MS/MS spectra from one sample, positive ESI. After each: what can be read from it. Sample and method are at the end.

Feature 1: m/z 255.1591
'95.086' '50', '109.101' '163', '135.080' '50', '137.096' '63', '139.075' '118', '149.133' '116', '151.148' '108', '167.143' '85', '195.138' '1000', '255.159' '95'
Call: Composition C14H23O4+; not identified further. RT = 8.4 min.
Annotated peaks: m/z 255.159 precursor; m/z 195.138 C12H19O2+ loss of C2H4O2; m/z 167.143 C11H19O+ loss of C3H4O3; m/z 151.148 C11H19+; m/z 149.133 C11H17+; m/z 139.075 C8H11O2+; m/z 137.096 C9H13O+; m/z 135.080 C9H11O+; m/z 109.101 C8H13+; m/z 95.086 C7H11+

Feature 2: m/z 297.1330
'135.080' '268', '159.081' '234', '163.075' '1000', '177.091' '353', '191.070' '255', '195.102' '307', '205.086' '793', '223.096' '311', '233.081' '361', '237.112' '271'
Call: C15H21O6+; most likely C15H20O6 as [M+H]+. No structure assigned. RT = 8.4 min.
Annotated peaks: m/z 237.112 C13H17O4+ loss of C2H4O2; m/z 233.081 C13H13O4+ loss of C2H8O2; m/z 223.096 C12H15O4+ loss of C3H6O2; m/z 205.086 C12H13O3+ loss of C3H8O3; m/z 195.102 C11H15O3+; m/z 191.070 C11H11O3+; m/z 177.091 C11H13O2+; m/z 163.075 C10H11O2+; m/z 159.081 C11H11O+; m/z 135.080 C9H11O+

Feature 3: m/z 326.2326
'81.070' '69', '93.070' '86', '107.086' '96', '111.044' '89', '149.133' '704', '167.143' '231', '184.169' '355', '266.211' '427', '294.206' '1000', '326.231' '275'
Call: Composition C18H32NO4+; not identified further. RT = 8.1 min.
Annotated peaks: m/z 326.231 precursor; m/z 294.206 C17H28NO3+ loss of CH4O; m/z 266.211 C16H28NO2+ loss of C2H4O2; m/z 184.169 C11H22NO+; m/z 167.143 C11H19O+; m/z 149.133 C11H17+; m/z 111.044 C6H7O2+; m/z 107.086 C8H11+; m/z 93.070 C7H9+; m/z 81.070 C6H9+

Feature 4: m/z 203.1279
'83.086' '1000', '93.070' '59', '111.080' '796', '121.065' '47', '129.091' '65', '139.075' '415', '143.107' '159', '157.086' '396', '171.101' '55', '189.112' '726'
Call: C10H19O4+; most likely C10H18O4 as [M+H]+. No structure assigned. Class: Fatty Acyls. RT = 8.2 min.
Annotated peaks: m/z 189.112 C9H17O4+ loss of CH2; m/z 171.101 C9H15O3+ loss of CH4O; m/z 157.086 C8H13O3+ loss of C2H6O; m/z 143.107 C8H15O2+ loss of C2H4O2; m/z 139.075 C8H11O2+ loss of C2H8O2; m/z 129.091 C7H13O2+ loss of C3H6O2; m/z 121.065 C8H9O+ loss of C2H10O3; m/z 111.080 C7H11O+ loss of C3H8O3; m/z 93.070 C7H9+; m/z 83.086 C6H11+
Chance of each structure for C10H18O4 [M+H]+: 8-ethoxy-8-oxooctanoic acid, CCOC(=O)CCCCCCC(=O)O (0.18); Dimethyl suberate, COC(=O)CCCCCCC(=O)OC (0.13); Sebacic acid, O=C(O)CCCCCCCCC(=O)O (0.09); COC(=O)CCCCCCCC(=O)O (0.08); something else (0.52)

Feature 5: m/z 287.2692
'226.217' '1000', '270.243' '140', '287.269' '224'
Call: C16H35N2O2+; most likely C16H34N2O2 as [M+H]+. No structure assigned. RT = 8.3 min.
Annotated peaks: m/z 287.269 precursor; m/z 270.243 C16H32NO2+ loss of NH3; m/z 226.217 C14H28NO+ loss of C2H7NO
Chance of each structure for C16H34N2O2 [M+H]+: N-[2-(2-hydroxyethylamino)ethyl]dodecanamide, CCCCCCCCCCCC(=O)NCCNCCO (0.23); something else (0.77)

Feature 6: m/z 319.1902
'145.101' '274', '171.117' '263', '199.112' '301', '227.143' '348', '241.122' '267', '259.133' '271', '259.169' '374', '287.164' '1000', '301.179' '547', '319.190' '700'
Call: Composition C19H27O4+; not identified further. RT = 8.4 min.
Annotated peaks: m/z 319.190 precursor; m/z 301.179 C19H25O3+ loss of H2O; m/z 287.164 C18H23O3+ loss of CH4O; m/z 259.169 C17H23O2+ loss of C2H4O2; m/z 259.133 C16H19O3+ loss of C3H8O; m/z 241.122 C16H17O2+ loss of C3H10O2; m/z 227.143 C16H19O+ loss of C3H8O3; m/z 199.112 C14H15O+; m/z 171.117 C13H15+; m/z 145.101 C11H13+

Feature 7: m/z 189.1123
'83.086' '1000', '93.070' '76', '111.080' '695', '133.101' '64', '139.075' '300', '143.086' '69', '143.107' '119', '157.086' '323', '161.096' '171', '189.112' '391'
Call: Composition C9H17O4+; not identified further. May be an in-source fragment of scan 4. RT = 8.2 min.
Annotated peaks: m/z 189.112 precursor; m/z 157.086 C8H13O3+ loss of CH4O; m/z 143.107 C8H15O2+ loss of CH2O2; m/z 139.075 C8H11O2+ loss of CH6O2; m/z 111.080 C7H11O+ loss of C2H6O3; m/z 93.070 C7H9+ loss of C2H8O4; m/z 83.086 C6H11+

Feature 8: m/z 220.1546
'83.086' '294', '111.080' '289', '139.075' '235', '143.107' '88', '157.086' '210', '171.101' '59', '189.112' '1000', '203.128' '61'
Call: C10H22NO4+; most likely C10H18O4 as [M+NH4]+. No structure assigned. RT = 8.2 min.
Annotated peaks: m/z 203.128 C10H19O4+ loss of NH3; m/z 189.112 C9H17O4+ loss of CH5N; m/z 171.101 C9H15O3+ loss of CH7NO; m/z 157.086 C8H13O3+ loss of C2H9NO; m/z 143.107 C8H15O2+ loss of C2H7NO2; m/z 139.075 C8H11O2+ loss of C2H11NO2; m/z 111.080 C7H11O+; m/z 83.086 C6H11+
Chance of each structure for C10H18O4 [M+NH4]+: Dimethyl suberate, COC(=O)CCCCCCC(=O)OC (0.43); COC(=O)CCCCCCCC(=O)O (0.04); Sebacic acid, O=C(O)CCCCCCCCC(=O)O (0.03); something else (0.50)

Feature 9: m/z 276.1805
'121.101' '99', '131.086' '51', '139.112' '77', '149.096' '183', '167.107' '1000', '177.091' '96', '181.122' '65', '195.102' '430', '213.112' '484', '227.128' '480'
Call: C13H26NO5+; most likely C13H22O5 as [M+NH4]+. No structure assigned. RT = 8.2 min.
Annotated peaks: m/z 227.128 C12H19O4+ loss of CH7NO; m/z 213.112 C11H17O4+ loss of C2H9NO; m/z 195.102 C11H15O3+ loss of C2H11NO2; m/z 181.122 C11H17O2+ loss of C2H9NO3; m/z 177.091 C11H13O2+ loss of C2H13NO3; m/z 167.107 C10H15O2+; m/z 149.096 C10H13O+; m/z 139.112 C9H15O+; m/z 131.086 C10H11+; m/z 121.101 C9H13+
Chance of each structure for C13H22O5 [M+NH4]+: dimethyl 4-oxoundecanedioate, COC(=O)CCCCCCC(=O)CCC(=O)OC (0.43); dimethyl 6-oxoundecanedioate, COC(=O)CCCCC(=O)CCCCC(=O)OC (0.09); dimethyl 5-oxoundecanedioate, COC(=O)CCCCCC(=O)CCCC(=O)OC (0.06); dimethyl 2-(4-oxobutyl)heptanedioate, COC(=O)CCCCC(CCCC=O)C(=O)OC (0.06); something else (0.36)

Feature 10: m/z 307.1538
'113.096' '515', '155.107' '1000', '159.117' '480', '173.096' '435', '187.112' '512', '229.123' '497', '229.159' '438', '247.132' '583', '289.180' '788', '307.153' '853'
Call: Composition C17H23O5+; not identified further. RT = 8.2 min.
Annotated peaks: m/z 307.153 precursor; m/z 247.132 C15H19O3+ loss of C2H4O2; m/z 229.159 C16H21O+ loss of CH2O4; m/z 229.123 C15H17O2+ loss of C2H6O3; m/z 187.112 C13H15O+; m/z 173.096 C12H13O+; m/z 159.117 C12H15+; m/z 155.107 C9H15O2+; m/z 113.096 C7H13O+

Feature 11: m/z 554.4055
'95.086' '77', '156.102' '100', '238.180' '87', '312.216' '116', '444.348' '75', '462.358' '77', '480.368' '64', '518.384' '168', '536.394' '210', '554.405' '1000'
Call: C31H56NO7+; most likely C31H55NO7 as [M+H]+. No structure assigned. RT = 8.4 min.
Annotated peaks: m/z 554.405 precursor; m/z 536.394 C31H54NO6+ loss of H2O; m/z 518.384 C31H52NO5+ loss of 2 H2O; m/z 480.368 C28H50NO5+ loss of C3H6O2; m/z 462.358 C28H48NO4+ loss of C3H8O3; m/z 444.348 C28H46NO3+; m/z 312.216 C17H30NO4+; m/z 238.180 C14H24NO2+; m/z 156.102 C8H14NO2+; m/z 95.086 C7H11+

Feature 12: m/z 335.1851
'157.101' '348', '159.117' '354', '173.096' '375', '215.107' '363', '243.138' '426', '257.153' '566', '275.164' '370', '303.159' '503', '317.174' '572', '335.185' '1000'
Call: Composition C19H27O5+; not identified further. RT = 8.4 min.
Annotated peaks: m/z 335.185 precursor; m/z 317.174 C19H25O4+ loss of H2O; m/z 303.159 C18H23O4+ loss of CH4O; m/z 275.164 C17H23O3+ loss of C2H4O2; m/z 257.153 C17H21O2+ loss of C2H6O3; m/z 243.138 C16H19O2+ loss of C3H8O3; m/z 215.107 C14H15O2+; m/z 173.096 C12H13O+; m/z 159.117 C12H15+; m/z 157.101 C12H13+

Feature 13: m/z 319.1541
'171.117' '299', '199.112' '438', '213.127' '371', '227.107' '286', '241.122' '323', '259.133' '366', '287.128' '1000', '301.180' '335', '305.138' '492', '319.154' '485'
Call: Composition C18H23O5+; not identified further. RT = 8.3 min.
Annotated peaks: m/z 319.154 precursor; m/z 305.138 C17H21O5+ loss of CH2; m/z 287.128 C17H19O4+ loss of CH4O; m/z 259.133 C16H19O3+ loss of C2H4O2; m/z 241.122 C16H17O2+ loss of C2H6O3; m/z 227.107 C15H15O2+ loss of C3H8O3; m/z 213.127 C15H17O+; m/z 199.112 C14H15O+; m/z 171.117 C13H15+

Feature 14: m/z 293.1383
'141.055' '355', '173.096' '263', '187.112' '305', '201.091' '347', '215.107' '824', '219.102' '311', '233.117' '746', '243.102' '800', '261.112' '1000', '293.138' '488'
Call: Composition C16H21O5+; not identified further. RT = 8.2 min.
Annotated peaks: m/z 293.138 precursor; m/z 261.112 C15H17O4+ loss of CH4O; m/z 243.102 C15H15O3+ loss of CH6O2; m/z 233.117 C14H17O3+ loss of C2H4O2; m/z 219.102 C13H15O3+ loss of C3H6O2; m/z 215.107 C14H15O2+ loss of C2H6O3; m/z 201.091 C13H13O2+ loss of C3H8O3; m/z 187.112 C13H15O+; m/z 173.096 C12H13O+; m/z 141.055 C7H9O3+

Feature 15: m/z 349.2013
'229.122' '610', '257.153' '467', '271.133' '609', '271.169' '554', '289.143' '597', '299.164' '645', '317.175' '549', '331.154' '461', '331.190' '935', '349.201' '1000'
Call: Composition C20H29O5+; not identified further. RT = 8.2 min.
Annotated peaks: m/z 349.201 precursor; m/z 331.190 C20H27O4+ loss of H2O; m/z 317.175 C19H25O4+ loss of CH4O; m/z 299.164 C19H23O3+ loss of CH6O2; m/z 289.143 C17H21O4+ loss of C3H8O; m/z 271.169 C18H23O2+ loss of C2H6O3; m/z 271.133 C17H19O3+ loss of C3H10O2; m/z 257.153 C17H21O2+ loss of C3H8O3; m/z 229.122 C15H17O2+

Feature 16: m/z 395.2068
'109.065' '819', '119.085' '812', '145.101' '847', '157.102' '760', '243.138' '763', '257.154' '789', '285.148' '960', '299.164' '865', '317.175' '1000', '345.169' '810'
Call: C21H31O7+; most likely C21H30O7 as [M+H]+. No structure assigned. RT = 8.4 min.
Annotated peaks: m/z 345.169 C20H25O5+ loss of CH6O2; m/z 317.175 C19H25O4+ loss of C2H6O3; m/z 299.164 C19H23O3+ loss of C2H8O4; m/z 285.148 C18H21O3+; m/z 257.154 C17H21O2+; m/z 243.138 C16H19O2+; m/z 157.102 C12H13+; m/z 145.101 C11H13+; m/z 119.085 C9H11+; m/z 109.065 C7H9O+

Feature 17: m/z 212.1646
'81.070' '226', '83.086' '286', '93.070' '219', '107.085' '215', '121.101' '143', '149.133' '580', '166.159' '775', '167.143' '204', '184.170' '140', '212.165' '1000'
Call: Composition C12H22NO2+; not identified further. RT = 8.3 min.
Annotated peaks: m/z 212.165 precursor; m/z 184.170 C11H22NO+ loss of CO; m/z 167.143 C11H19O+ loss of CH3NO; m/z 166.159 C11H20N+ loss of CH2O2; m/z 149.133 C11H17+ loss of CH5NO2; m/z 121.101 C9H13+ loss of C3H9NO2; m/z 107.085 C8H11+; m/z 93.070 C7H9+; m/z 83.086 C6H11+; m/z 81.070 C6H9+

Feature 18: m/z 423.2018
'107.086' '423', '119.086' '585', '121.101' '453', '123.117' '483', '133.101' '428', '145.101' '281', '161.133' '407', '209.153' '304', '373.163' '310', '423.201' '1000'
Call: C22H31O8+; most likely C22H30O8 as [M+H]+. No structure assigned. RT = 8.4 min.
Annotated peaks: m/z 423.201 precursor; m/z 373.163 C21H25O6+ loss of CH6O2; m/z 209.153 C13H21O2+; m/z 161.133 C12H17+; m/z 145.101 C11H13+; m/z 133.101 C10H13+; m/z 123.117 C9H15+; m/z 121.101 C9H13+; m/z 119.086 C9H11+; m/z 107.086 C8H11+

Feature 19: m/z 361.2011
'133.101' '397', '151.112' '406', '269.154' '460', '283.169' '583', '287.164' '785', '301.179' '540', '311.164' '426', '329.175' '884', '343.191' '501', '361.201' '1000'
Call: Composition C21H29O5+; not identified further. RT = 8.4 min.
Annotated peaks: m/z 361.201 precursor; m/z 343.191 C21H27O4+ loss of H2O; m/z 329.175 C20H25O4+ loss of CH4O; m/z 311.164 C20H23O3+ loss of CH6O2; m/z 301.179 C19H25O3+ loss of C2H4O2; m/z 287.164 C18H23O3+ loss of C3H6O2; m/z 283.169 C19H23O2+ loss of C2H6O3; m/z 269.154 C18H21O2+ loss of C3H8O3; m/z 151.112 C10H15O+; m/z 133.101 C10H13+

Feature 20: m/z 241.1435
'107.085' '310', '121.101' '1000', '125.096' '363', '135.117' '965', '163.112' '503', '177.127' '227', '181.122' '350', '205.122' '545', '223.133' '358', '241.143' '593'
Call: C13H21O4+; most likely C13H20O4 as [M+H]+. No structure assigned. RT = 8.3 min.
Annotated peaks: m/z 241.143 precursor; m/z 223.133 C13H19O3+ loss of H2O; m/z 205.122 C13H17O2+ loss of 2 H2O; m/z 181.122 C11H17O2+ loss of C2H4O2; m/z 177.127 C12H17O+ loss of CH2O2 + H2O; m/z 163.112 C11H15O+ loss of C2H6O3; m/z 135.117 C10H15+; m/z 125.096 C8H13O+; m/z 121.101 C9H13+; m/z 107.085 C8H11+

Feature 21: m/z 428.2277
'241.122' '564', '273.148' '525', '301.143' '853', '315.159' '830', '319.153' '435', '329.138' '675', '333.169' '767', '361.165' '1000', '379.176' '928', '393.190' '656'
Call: C21H34NO8+; most likely C21H30O8 as [M+NH4]+. No structure assigned. RT = 8.3 min.
Annotated peaks: m/z 393.190 C21H29O7+ loss of H2O + NH3; m/z 379.176 C20H27O7+ loss of CH7NO; m/z 361.165 C20H25O6+ loss of CH9NO2; m/z 333.169 C19H25O5+ loss of C2H9NO3; m/z 329.138 C19H21O5+ loss of C2H13NO3; m/z 319.153 C18H23O5+; m/z 315.159 C19H23O4+; m/z 301.143 C18H21O4+

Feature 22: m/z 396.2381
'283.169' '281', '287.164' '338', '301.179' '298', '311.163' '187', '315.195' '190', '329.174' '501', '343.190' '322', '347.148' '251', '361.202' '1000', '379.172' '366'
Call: C21H34NO6+; most likely C21H30O6 as [M+NH4]+. No structure assigned. RT = 8.4 min.
Annotated peaks: m/z 361.202 C21H29O5+ loss of H2O + NH3; m/z 343.190 C21H27O4+ loss of 2 H2O + NH3; m/z 329.174 C20H25O4+ loss of CH9NO2; m/z 315.195 C20H27O3+ loss of CH7NO3; m/z 311.163 C20H23O3+ loss of CH11NO3; m/z 301.179 C19H25O3+ loss of C2H9NO3; m/z 287.164 C18H23O3+; m/z 283.169 C19H23O2+

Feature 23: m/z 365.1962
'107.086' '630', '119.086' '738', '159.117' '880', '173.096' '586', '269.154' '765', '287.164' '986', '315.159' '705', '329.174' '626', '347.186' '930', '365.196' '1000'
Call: Composition C20H29O6+; not identified further. RT = 8.4 min.
Annotated peaks: m/z 365.196 precursor; m/z 347.186 C20H27O5+ loss of H2O; m/z 329.174 C20H25O4+ loss of 2 H2O; m/z 315.159 C19H23O4+ loss of CH6O2; m/z 287.164 C18H23O3+ loss of C2H6O3; m/z 269.154 C18H21O2+ loss of C2H8O4; m/z 173.096 C12H13O+; m/z 159.117 C12H15+; m/z 119.086 C9H11+; m/z 107.086 C8H11+

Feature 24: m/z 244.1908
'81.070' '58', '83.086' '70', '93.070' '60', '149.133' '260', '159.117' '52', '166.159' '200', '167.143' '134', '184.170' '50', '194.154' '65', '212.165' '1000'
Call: C13H26NO3+; most likely C13H25NO3 as [M+H]+. No structure assigned. Class: Fatty Acyls. RT = 8.3 min.
Annotated peaks: m/z 212.165 C12H22NO2+ loss of CH4O; m/z 194.154 C12H20NO+ loss of CH6O2; m/z 184.170 C11H22NO+ loss of C2H4O2; m/z 167.143 C11H19O+ loss of C2H7NO2; m/z 166.159 C11H20N+ loss of C2H6O3; m/z 159.117 C12H15+ loss of CH11NO3; m/z 149.133 C11H17+ loss of C2H9NO3; m/z 93.070 C7H9+; m/z 83.086 C6H11+; m/z 81.070 C6H9+

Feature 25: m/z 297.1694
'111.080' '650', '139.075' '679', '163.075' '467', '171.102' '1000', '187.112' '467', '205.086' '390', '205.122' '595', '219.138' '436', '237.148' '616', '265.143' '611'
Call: Composition C16H25O5+; not identified further. RT = 8.2 min.
Annotated peaks: m/z 265.143 C15H21O4+ loss of CH4O; m/z 237.148 C14H21O3+ loss of C2H4O2; m/z 219.138 C14H19O2+ loss of C2H6O3; m/z 205.122 C13H17O2+ loss of C3H8O3; m/z 187.112 C13H15O+; m/z 171.102 C9H15O3+; m/z 163.075 C10H11O2+; m/z 139.075 C8H11O2+; m/z 111.080 C7H11O+

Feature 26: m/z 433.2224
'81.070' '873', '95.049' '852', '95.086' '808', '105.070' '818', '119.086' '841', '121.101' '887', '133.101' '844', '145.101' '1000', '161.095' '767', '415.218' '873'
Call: Composition C24H33O7+; not identified further. RT = 8.2 min.
Annotated peaks: m/z 161.095 C11H13O+; m/z 145.101 C11H13+; m/z 133.101 C10H13+; m/z 121.101 C9H13+; m/z 119.086 C9H11+; m/z 105.070 C8H9+; m/z 95.086 C7H11+; m/z 95.049 C6H7O+; m/z 81.070 C6H9+

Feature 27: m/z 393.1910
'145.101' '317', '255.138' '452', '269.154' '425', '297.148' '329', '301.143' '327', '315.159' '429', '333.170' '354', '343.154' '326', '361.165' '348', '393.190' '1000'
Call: Composition C21H29O7+; not identified further. RT = 8.2 min.
Annotated peaks: m/z 393.190 precursor; m/z 361.165 C20H25O6+ loss of CH4O; m/z 343.154 C20H23O5+ loss of CH6O2; m/z 333.170 C19H25O5+ loss of C2H4O2; m/z 315.159 C19H23O4+ loss of C2H6O3; m/z 301.143 C18H21O4+ loss of C3H8O3; m/z 297.148 C19H21O3+ loss of C2H8O4; m/z 269.154 C18H21O2+; m/z 255.138 C17H19O2+; m/z 145.101 C11H13+

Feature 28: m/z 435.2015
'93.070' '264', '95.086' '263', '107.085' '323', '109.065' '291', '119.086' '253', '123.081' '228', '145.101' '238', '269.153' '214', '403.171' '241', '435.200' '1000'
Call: Composition C23H31O8+; not identified further. RT = 8.3 min.
Annotated peaks: m/z 435.200 precursor; m/z 269.153 C18H21O2+; m/z 145.101 C11H13+; m/z 123.081 C8H11O+; m/z 119.086 C9H11+; m/z 109.065 C7H9O+; m/z 107.085 C8H11+; m/z 95.086 C7H11+; m/z 93.070 C7H9+

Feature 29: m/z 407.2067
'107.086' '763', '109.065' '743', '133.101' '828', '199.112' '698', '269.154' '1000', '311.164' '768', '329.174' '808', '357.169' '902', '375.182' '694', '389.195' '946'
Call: No confident match or formula. RT = 8.2 min

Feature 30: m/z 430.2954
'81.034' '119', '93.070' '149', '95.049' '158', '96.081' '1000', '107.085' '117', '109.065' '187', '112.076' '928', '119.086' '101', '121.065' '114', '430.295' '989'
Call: Composition C26H40NO4+; not identified further. RT = 8.2 min.
Annotated peaks: m/z 430.295 precursor; m/z 121.065 C8H9O+; m/z 119.086 C9H11+; m/z 112.076 C6H10NO+; m/z 109.065 C7H9O+; m/z 107.085 C8H11+; m/z 96.081 C6H10N+; m/z 95.049 C6H7O+; m/z 93.070 C7H9+; m/z 81.034 C5H5O+

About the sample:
Source given for the study: environmental samples
Acquired on: Q Exactive
Preparation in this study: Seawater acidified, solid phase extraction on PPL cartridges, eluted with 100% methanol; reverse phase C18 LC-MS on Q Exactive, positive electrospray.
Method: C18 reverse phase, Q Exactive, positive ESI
Extract: solid phase extraction (PPL), methanol
Material: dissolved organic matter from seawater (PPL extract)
Title: Lab ETNP 2017 and 2018
Keywords: DOM, marine metabolomes
